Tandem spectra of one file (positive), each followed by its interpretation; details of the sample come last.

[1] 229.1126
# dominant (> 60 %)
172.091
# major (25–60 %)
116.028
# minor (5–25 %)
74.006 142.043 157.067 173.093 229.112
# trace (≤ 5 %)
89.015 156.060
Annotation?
[M+H]+, C9H16N4OS, CNC(=O)N(C)c1nnc(C(C)(C)C)s1, Tebuthiuron [level 2] Regioisomers cannot be ruled out by MS2. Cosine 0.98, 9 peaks. Elutes at 4.1 min.
Assigned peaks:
  229.112 = C9H17N4OS+ (precursor)
  172.091 = C7H14N3S+ (C2H3NO lost)
  156.060 = C6H10N3S+ (C3H7NO lost)
  142.043 = C5H8N3S+ (C4H9NO lost)
  116.028 = C3H6N3S+ (C6H11NO lost)
  74.006 = C2H4NS+ (C7H13N3O lost)

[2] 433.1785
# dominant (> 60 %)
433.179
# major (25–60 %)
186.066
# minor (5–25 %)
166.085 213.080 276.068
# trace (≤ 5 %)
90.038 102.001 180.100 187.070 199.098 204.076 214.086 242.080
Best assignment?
[M+Na]+, C20H30N2O5S, CCOC(=O)CCN(SN(C)C(=O)Oc1cccc2c1OC(C)(C)C2)C(C)C, benfuracarb [level 2]. Elutes at 4.2 min.
Assigned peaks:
  433.179 = C20H30N2NaO5S+ (precursor)
  276.068 = C12H15NNaO3S+ (C8H15NO2 lost)
  242.080 = C12H13NNaO3+ (C8H17NO2S lost)
  213.080 = C7H17O5S+
  199.098 = C10H15O4+
  186.066 = C10H11NaO2+•
  180.100 = C8H15NNaO2+
  166.085 = C7H13NNaO2+
  102.001 = C3H4NOS+
  90.038 = C3H8NS+

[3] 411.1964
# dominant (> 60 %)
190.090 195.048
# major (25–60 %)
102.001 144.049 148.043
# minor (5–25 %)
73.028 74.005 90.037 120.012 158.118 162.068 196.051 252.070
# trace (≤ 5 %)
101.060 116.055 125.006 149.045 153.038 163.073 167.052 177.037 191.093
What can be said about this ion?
Neutral formula C20H30N2O5S ([M+H]+); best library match benfuracarb, SMILES CCOC(=O)CCN(SN(C)C(=O)Oc1cccc2c1OC(C)(C)C2)C(C)C. Elutes at 4.2 min.
Assigned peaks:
  252.070 = C12H14NO3S+ (C8H17NO2 lost)
  195.048 = C10H11O2S+
  190.090 = C8H16NO2S+
  177.037 = C10H9OS+
  167.052 = C9H11OS+
  162.068 = C10H10O2+•
  158.118 = C8H16NO2+
  153.038 = C8H9OS+
  148.043 = C5H10NO2S+
  144.049 = C6H10NOS+
  125.006 = C6H5OS+
  120.012 = C3H6NO2S+
  102.001 = C3H4NOS+
  101.060 = C5H9O2+
  90.037 = C3H8NS+
  74.005 = C2H4NS+
  73.028 = C3H5O2+

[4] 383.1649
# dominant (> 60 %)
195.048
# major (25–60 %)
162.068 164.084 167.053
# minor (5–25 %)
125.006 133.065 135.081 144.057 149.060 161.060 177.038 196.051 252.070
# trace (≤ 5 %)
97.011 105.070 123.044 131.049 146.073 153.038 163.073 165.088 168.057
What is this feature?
C18H26N2O5S, seen as [M+H]+. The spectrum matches furathiocarb, c1cc2c(c(OC(=O)N(C)SN(C)C(=O)OCCCC)c1)OC(C)(C)C2 (MSI level 2). Elutes at 4.2 min.
Assigned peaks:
  252.070 = C12H14NO3S+ (C6H13NO2 lost)
  195.048 = C10H11O2S+ (C8H16N2O3 lost)
  177.038 = C10H9OS+
  167.053 = C9H11OS+
  164.084 = C10H12O2+•
  162.068 = C10H10O2+•
  161.060 = C10H9O2+
  153.038 = C8H9OS+
  149.060 = C9H9O2+
  135.081 = C9H11O+
  133.065 = C9H9O+
  131.049 = C9H7O+
  125.006 = C6H5OS+
  123.044 = C7H7O2+
  105.070 = C8H9+
  97.011 = C5H5S+

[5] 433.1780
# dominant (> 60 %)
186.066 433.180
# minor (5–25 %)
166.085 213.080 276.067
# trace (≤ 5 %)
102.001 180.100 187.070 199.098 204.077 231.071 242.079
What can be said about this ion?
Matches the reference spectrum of benfuracarb. Formula C20H30N2O5S, ion [M+Na]+, structure CCOC(=O)CCN(SN(C)C(=O)Oc1cccc2c1OC(C)(C)C2)C(C)C. No standard was run, so an isomer is possible. Elutes at 4.2 min.
Assigned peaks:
  433.180 = C20H30N2NaO5S+ (precursor)
  276.067 = C12H15NNaO3S+ (C8H15NO2 lost)
  242.079 = C12H13NNaO3+ (C8H17NO2S lost)
  213.080 = C7H17O5S+
  199.098 = C10H15O4+
  186.066 = C10H11NaO2+•
  180.100 = C8H15NNaO2+
  166.085 = C7H13NNaO2+
  102.001 = C3H4NOS+

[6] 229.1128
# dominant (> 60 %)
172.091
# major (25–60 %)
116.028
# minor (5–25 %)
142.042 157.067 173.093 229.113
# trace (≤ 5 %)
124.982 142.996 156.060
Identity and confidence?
[M+H]+ of Tebuthiuron (C9H16N4OS); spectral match. CNC(=O)N(C)c1nnc(C(C)(C)C)s1. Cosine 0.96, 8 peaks. Elutes at 4.4 min.
Assigned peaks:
  229.113 = C9H17N4OS+ (precursor)
  172.091 = C7H14N3S+ (C2H3NO lost)
  116.028 = C3H6N3S+ (C6H11NO lost)

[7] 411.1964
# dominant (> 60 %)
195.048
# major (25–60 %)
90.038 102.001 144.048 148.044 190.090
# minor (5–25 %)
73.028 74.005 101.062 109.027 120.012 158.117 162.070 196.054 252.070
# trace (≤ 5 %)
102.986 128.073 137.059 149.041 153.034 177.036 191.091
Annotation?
[M+H]+, C20H30N2O5S, O(CC)C(=O)CCN(SN(C)C(=O)Oc1cccc2c1OC(C)(C)C2)C(C)C, benfuracarb [level 2]. Elutes at 4.4 min.
Assigned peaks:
  252.070 = C12H14NO3S+ (C8H17NO2 lost)
  195.048 = C10H11O2S+
  190.090 = C8H16NO2S+
  158.117 = C8H16NO2+
  148.044 = C5H10NO2S+
  144.048 = C6H10NOS+
  120.012 = C3H6NO2S+
  102.001 = C3H4NOS+
  90.038 = C3H8NS+
  74.005 = C2H4NS+
  73.028 = C3H5O2+

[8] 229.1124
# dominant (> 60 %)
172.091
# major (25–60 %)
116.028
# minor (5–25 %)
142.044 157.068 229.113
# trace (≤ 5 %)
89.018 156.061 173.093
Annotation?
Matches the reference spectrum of Tebuthiuron. Formula C9H16N4OS, ion [M+H]+, structure CNC(=O)N(C)c1nnc(C(C)(C)C)s1. Class: Organoheterocyclic compounds / Azoles. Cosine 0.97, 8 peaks. Elutes at 4.4 min.
Assigned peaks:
  229.113 = C9H17N4OS+ (precursor)
  172.091 = C7H14N3S+ (C2H3NO lost)
  142.044 = C5H8N3S+ (C4H9NO lost)
  116.028 = C3H6N3S+ (C6H11NO lost)
  89.018 = C2H5N2S+ (C7H12N2O lost)

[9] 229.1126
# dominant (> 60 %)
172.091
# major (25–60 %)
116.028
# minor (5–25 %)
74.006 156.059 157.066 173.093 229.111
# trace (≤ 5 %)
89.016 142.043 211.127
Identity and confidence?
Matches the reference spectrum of Tebuthiuron. Formula C9H16N4OS, ion [M+H]+, structure s1c(N(C)C(=O)NC)nnc1C(C)(C)C. A positional isomer or stereoisomer could give the same spectrum. (Azoles). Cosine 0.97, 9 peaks. Elutes at 4.6 min.
Assigned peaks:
  229.111 = C9H17N4OS+ (precursor)
  172.091 = C7H14N3S+ (C2H3NO lost)
  156.059 = C6H10N3S+ (C3H7NO lost)
  142.043 = C5H8N3S+ (C4H9NO lost)
  116.028 = C3H6N3S+ (C6H11NO lost)
  74.006 = C2H4NS+ (C7H13N3O lost)

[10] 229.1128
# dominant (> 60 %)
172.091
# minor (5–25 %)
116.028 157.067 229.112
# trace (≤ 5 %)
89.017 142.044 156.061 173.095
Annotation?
Level 2: Tebuthiuron | C9H16N4OS | [M+H]+ | CNC(=O)N(C)c1nnc(C(C)(C)C)s1. Compound class: Organoheterocyclic compounds > Azoles. Elutes at 4.7 min.
Assigned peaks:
  229.112 = C9H17N4OS+ (precursor)
  172.091 = C7H14N3S+ (C2H3NO lost)
  142.044 = C5H8N3S+ (C4H9NO lost)
  116.028 = C3H6N3S+ (C6H11NO lost)
  89.017 = C2H5N2S+ (C7H12N2O lost)

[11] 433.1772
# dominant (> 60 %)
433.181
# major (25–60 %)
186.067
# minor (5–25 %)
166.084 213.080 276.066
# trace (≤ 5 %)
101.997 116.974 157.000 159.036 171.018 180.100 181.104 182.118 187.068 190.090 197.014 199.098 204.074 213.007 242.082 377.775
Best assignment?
[M+Na]+, C20H30N2O5S, CCOC(=O)CCN(SN(C)C(=O)Oc1cccc2c1OC(C)(C)C2)C(C)C, benfuracarb [level 2] Regioisomers cannot be ruled out by MS2. Class: Organoheterocyclic compounds / Coumarans. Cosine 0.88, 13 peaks. Elutes at 4.7 min.
Assigned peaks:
  433.181 = C20H30N2NaO5S+ (precursor)
  242.082 = C9H17NNaO3S+ (C11H13NO2 lost)
  213.080 = C7H17O5S+
  199.098 = C10H15O4+
  186.067 = C10H11NaO2+•
  182.118 = C10H16NO2+
  180.100 = C8H15NNaO2+
  166.084 = C7H13NNaO2+

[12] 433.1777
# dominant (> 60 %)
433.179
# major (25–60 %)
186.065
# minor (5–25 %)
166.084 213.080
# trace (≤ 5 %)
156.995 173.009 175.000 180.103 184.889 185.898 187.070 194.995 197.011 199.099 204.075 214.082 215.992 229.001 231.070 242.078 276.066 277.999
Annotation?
[M+Na]+, C20H30N2O5S, CCOC(=O)CCN(SN(C)C(=O)Oc1cccc2c1OC(C)(C)C2)C(C)C, benfuracarb [level 2]. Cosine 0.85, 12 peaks. Elutes at 4.7 min.
Assigned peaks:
  433.179 = C20H30N2NaO5S+ (precursor)
  276.066 = C12H15NNaO3S+ (C8H15NO2 lost)
  231.070 = C10H15O4S+
  213.080 = C7H17O5S+
  186.065 = C10H11NaO2+•
  180.103 = C10H14NO2+
  166.084 = C7H13NNaO2+

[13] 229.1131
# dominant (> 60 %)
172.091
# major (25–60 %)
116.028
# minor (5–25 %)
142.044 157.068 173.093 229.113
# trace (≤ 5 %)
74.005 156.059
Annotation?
[M+H]+, C9H16N4OS, CNC(=O)N(C)c1nnc(C(C)(C)C)s1, Tebuthiuron [level 2]. Elutes at 4.9 min.
Assigned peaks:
  229.113 = C9H17N4OS+ (precursor)
  172.091 = C7H14N3S+ (C2H3NO lost)
  156.059 = C6H10N3S+ (C3H7NO lost)
  142.044 = C5H8N3S+ (C4H9NO lost)
  116.028 = C3H6N3S+ (C6H11NO lost)

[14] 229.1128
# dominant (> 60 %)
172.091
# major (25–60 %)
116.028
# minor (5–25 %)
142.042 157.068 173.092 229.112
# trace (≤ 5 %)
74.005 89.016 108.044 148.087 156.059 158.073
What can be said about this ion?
[M+H]+, C9H16N4OS, CNC(=O)N(C)c1nnc(C(C)(C)C)s1, Tebuthiuron [level 2]. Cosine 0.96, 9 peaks. Elutes at 4.9 min.
Assigned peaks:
  229.112 = C9H17N4OS+ (precursor)
  172.091 = C7H14N3S+ (C2H3NO lost)
  156.059 = C6H10N3S+ (C3H7NO lost)
  116.028 = C3H6N3S+ (C6H11NO lost)

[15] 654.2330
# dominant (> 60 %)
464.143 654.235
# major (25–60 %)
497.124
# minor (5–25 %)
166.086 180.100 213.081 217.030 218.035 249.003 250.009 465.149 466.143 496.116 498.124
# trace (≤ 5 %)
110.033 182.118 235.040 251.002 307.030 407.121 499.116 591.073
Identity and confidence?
No confident match or formula. Elutes at 4.9 min.

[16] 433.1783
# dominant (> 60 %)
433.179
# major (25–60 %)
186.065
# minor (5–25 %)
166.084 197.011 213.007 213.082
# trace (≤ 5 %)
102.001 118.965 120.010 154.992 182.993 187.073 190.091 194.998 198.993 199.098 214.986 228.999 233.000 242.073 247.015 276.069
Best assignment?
benfuracarb, CCOC(=O)CCN(SN(C)C(=O)Oc1cccc2c1OC(C)(C)C2)C(C)C or a close isomer (C20H30N2O5S, [M+Na]+). Elutes at 5.0 min.
Assigned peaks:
  433.179 = C20H30N2NaO5S+ (precursor)
  276.069 = C14H14NO3S+ (C6H16NNaO2 lost)
  247.015 = C9H8N2NaO3S+ (C11H22O2 lost)
  213.082 = C10H15NO2S+•
  199.098 = C10H15O4+
  166.084 = C7H13NNaO2+
  102.001 = C3H4NOS+
Possible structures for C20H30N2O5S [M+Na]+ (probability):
  benfuracarb, CCOC(=O)CCN(SN(C)C(=O)Oc1cccc2c1OC(C)(C)C2)C(C)C: 33%
  CCOC(=O)CCN(SN(C)C(=O)Oc1cccc2c1OC(C)C2C)C(C)C: 3%
  other: 64%

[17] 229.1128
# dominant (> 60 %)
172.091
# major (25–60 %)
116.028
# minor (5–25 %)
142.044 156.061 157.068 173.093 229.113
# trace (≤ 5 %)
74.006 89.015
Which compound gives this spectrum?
Tebuthiuron, C9H16N4OS, [M+H]+, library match (level 2). SMILES CNC(=O)N(C)c1nnc(C(C)(C)C)s1. Class: Azoles. Elutes at 5.1 min.
Assigned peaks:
  229.113 = C9H17N4OS+ (precursor)
  172.091 = C7H14N3S+ (C2H3NO lost)
  142.044 = C5H8N3S+ (C4H9NO lost)
  116.028 = C3H6N3S+ (C6H11NO lost)
  74.006 = C2H4NS+ (C7H13N3O lost)

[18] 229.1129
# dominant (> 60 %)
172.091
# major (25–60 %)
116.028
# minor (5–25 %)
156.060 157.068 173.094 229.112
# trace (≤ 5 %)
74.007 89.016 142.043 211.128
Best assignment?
Level 2: Tebuthiuron | C9H16N4OS | [M+H]+ | O=C(NC)N(C)c1nnc(C(C)(C)C)s1. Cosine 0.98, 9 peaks. Elutes at 5.1 min.
Assigned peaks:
  229.112 = C9H17N4OS+ (precursor)
  172.091 = C7H14N3S+ (C2H3NO lost)
  156.060 = C6H10N3S+ (C3H7NO lost)
  142.043 = C5H8N3S+ (C4H9NO lost)
  116.028 = C3H6N3S+ (C6H11NO lost)
  89.016 = C2H5N2S+ (C7H12N2O lost)

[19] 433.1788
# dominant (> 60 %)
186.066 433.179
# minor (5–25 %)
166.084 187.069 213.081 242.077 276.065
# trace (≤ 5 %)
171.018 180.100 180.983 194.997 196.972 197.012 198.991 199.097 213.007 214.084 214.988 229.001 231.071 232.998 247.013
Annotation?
[M+Na]+ of C20H30N2O5S. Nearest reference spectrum benfuracarb, N(CCC(=O)OCC)(SN(C)C(=O)Oc1cccc2c1OC(C)(C)C2)C(C)C; the fit is partial, so an isomer is as likely. Class: Organoheterocyclic compounds > Coumarans. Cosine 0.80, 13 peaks. Elutes at 5.2 min.
Assigned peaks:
  433.179 = C20H30N2NaO5S+ (precursor)
  199.097 = C10H15O4+
  186.066 = C10H11NaO2+•
  180.100 = C8H15NNaO2+
  166.084 = C7H13NNaO2+

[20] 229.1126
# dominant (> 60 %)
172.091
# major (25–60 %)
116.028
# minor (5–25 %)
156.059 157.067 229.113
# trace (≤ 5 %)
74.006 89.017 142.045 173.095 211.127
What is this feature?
C9H16N4OS, seen as [M+H]+. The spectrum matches Tebuthiuron, CNC(=O)N(C)c1nnc(C(C)(C)C)s1 (MSI level 2). No standard was run, so an isomer is possible. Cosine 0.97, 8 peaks. Elutes at 5.3 min.
Assigned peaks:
  229.113 = C9H17N4OS+ (precursor)
  172.091 = C7H14N3S+ (C2H3NO lost)
  156.059 = C6H10N3S+ (C3H7NO lost)
  116.028 = C3H6N3S+ (C6H11NO lost)
  89.017 = C2H5N2S+ (C7H12N2O lost)
  74.006 = C2H4NS+ (C7H13N3O lost)

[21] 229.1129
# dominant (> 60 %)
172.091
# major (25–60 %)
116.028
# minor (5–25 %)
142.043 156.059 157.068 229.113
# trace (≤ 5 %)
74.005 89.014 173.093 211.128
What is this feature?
[M+H]+, C9H16N4OS, CNC(=O)N(C)c1nnc(C(C)(C)C)s1, Tebuthiuron [level 2]. Belongs to Azoles. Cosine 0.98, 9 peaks. Elutes at 5.4 min.
Assigned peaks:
  229.113 = C9H17N4OS+ (precursor)
  172.091 = C7H14N3S+ (C2H3NO lost)
  156.059 = C6H10N3S+ (C3H7NO lost)
  142.043 = C5H8N3S+ (C4H9NO lost)
  116.028 = C3H6N3S+ (C6H11NO lost)
  74.005 = C2H4NS+ (C7H13N3O lost)

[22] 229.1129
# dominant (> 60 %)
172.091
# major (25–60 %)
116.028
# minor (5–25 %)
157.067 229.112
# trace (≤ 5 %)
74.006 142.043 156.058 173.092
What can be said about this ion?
Putatively Tebuthiuron (C9H16N4OS, [M+H]+): CNC(=O)N(C)c1nnc(C(C)(C)C)s1 Regioisomers cannot be ruled out by MS2. Elutes at 5.4 min.
Assigned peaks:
  229.112 = C9H17N4OS+ (precursor)
  172.091 = C7H14N3S+ (C2H3NO lost)
  142.043 = C5H8N3S+ (C4H9NO lost)
  116.028 = C3H6N3S+ (C6H11NO lost)
  74.006 = C2H4NS+ (C7H13N3O lost)

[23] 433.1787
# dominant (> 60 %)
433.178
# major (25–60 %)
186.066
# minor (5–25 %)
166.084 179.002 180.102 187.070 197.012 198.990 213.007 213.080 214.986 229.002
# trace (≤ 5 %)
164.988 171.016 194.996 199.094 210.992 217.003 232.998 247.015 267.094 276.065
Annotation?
benfuracarb, CCOC(=O)CCN(SN(C)C(=O)Oc1cccc2c1OC(C)(C)C2)C(C)C or a close isomer (C20H30N2O5S, [M+Na]+). Elutes at 5.6 min.
Assigned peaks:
  433.178 = C20H30N2NaO5S+ (precursor)
  267.094 = C14H16N2NaS+ (C6H14O5 lost)
  247.015 = C9H8N2NaO3S+ (C11H22O2 lost)
  213.080 = C7H17O5S+
  199.094 = C8H16NaO4+
  186.066 = C10H11NaO2+•
  180.102 = C10H14NO2+
  179.002 = C6H6NNaO2S+•
  166.084 = C7H13NNaO2+
Possible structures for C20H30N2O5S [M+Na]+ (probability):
  benfuracarb, CCOC(=O)CCN(SN(C)C(=O)Oc1cccc2c1OC(C)(C)C2)C(C)C: 44%
  CCOC(=O)CCN(SN(C)C(=O)Oc1cccc2c1OC(C)C2C)C(C)C: 3%
  other: 53%

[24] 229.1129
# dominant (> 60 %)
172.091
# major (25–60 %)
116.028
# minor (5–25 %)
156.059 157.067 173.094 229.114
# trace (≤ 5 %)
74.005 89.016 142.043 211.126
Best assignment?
[M+H]+, C9H16N4OS, CNC(=O)N(C)c1nnc(C(C)(C)C)s1, Tebuthiuron [level 2]. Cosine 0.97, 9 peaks. Elutes at 5.6 min.
Assigned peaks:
  229.114 = C9H17N4OS+ (precursor)
  172.091 = C7H14N3S+ (C2H3NO lost)
  156.059 = C6H10N3S+ (C3H7NO lost)
  142.043 = C5H8N3S+ (C4H9NO lost)
  116.028 = C3H6N3S+ (C6H11NO lost)

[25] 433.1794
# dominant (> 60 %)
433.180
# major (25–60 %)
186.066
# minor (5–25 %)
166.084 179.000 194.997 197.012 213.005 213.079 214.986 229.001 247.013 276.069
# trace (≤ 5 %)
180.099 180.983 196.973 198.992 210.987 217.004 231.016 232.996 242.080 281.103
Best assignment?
benfuracarb, CCOC(=O)CCN(SN(C)C(=O)Oc1cccc2c1OC(C)(C)C2)C(C)C or a close isomer (C20H30N2O5S, [M+Na]+). Elutes at 5.6 min.
Assigned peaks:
  433.180 = C20H30N2NaO5S+ (precursor)
  276.069 = C14H14NO3S+ (C6H16NNaO2 lost)
  242.080 = C12H13NNaO3+ (C8H17NO2S lost)
  217.004 = C8H6N2NaO2S+
  194.997 = C6H6NNaO3S+•
  186.066 = C10H11NaO2+•
  179.000 = C3H8NaO5S+
  166.084 = C7H13NNaO2+
Possible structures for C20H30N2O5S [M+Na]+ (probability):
  benfuracarb, CCOC(=O)CCN(SN(C)C(=O)Oc1cccc2c1OC(C)(C)C2)C(C)C: 44%
  CCOC(=O)CCN(SN(C)C(=O)Oc1cccc2c1OC(C)C2C)C(C)C: 3%
  other: 53%

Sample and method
MS platform: maXis
Method: LC-MS/MS, qTOF maXis II HD
Run type: standard
Material: pesticide standard mix 2
Study: Pesticide standards on the qTOF Maxis II HD in positive and negative ionisation mode. Collected for the EU project 3D-Plant2Cells
